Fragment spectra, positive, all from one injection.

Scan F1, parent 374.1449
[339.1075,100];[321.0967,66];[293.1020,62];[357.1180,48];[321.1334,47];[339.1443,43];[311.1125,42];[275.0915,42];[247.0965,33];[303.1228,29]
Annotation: C16H24NO9+; most likely C16H20O9 as [M+NH4]+. No structure assigned. (p = 0.99). Elutes at 197 s.
Peaks: 357.1180: C16H21O9+ loss of NH3 | 339.1075: C16H19O8+ loss of H2O + NH3 | 321.0967: C16H17O7+ loss of 2 H2O + NH3 | 311.1125: C15H19O7+ loss of CH5NO2 | 293.1020: C15H17O6+ loss of CH7NO3 | 275.0915: C15H15O5+ loss of CH9NO4 | 247.0965: C14H15O4+

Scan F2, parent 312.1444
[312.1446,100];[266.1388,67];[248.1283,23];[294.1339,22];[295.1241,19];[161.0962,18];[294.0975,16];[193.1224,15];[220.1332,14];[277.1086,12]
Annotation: C15H22NO6+; most likely C15H21NO6 as [M+H]+. No structure assigned. (p = 0.77). Elutes at 198 s.
Peaks: 312.1446: C15H22NO6+ precursor | 294.1339: C15H20NO5+ loss of H2O | 266.1388: C14H20NO4+ loss of CH2O2 | 248.1283: C14H18NO3+ loss of CH2O2 + H2O | 220.1332: C13H18NO2+ loss of C2H4O4 | 193.1224: C12H17O2+ | 161.0962: C11H13O+

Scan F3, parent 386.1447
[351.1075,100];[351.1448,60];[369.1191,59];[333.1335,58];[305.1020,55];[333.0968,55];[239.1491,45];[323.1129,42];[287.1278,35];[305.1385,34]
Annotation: C17H24NO9+; most likely C17H20O9 as [M+NH4]+. No structure assigned. (p = 0.95). Elutes at 196 s.
Peaks: 369.1191: C17H21O9+ loss of NH3 | 351.1075: C17H19O8+ loss of H2O + NH3 | 333.0968: C17H17O7+ loss of 2 H2O + NH3 | 323.1129: C16H19O7+ loss of CH5NO2 | 305.1020: C16H17O6+ loss of CH7NO3

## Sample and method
Source given for the study: Ocean Environmental Samples
MS platform: Q Exactive
Sample: method: Q Exactive
Title: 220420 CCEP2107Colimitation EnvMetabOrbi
Keywords: Ocean
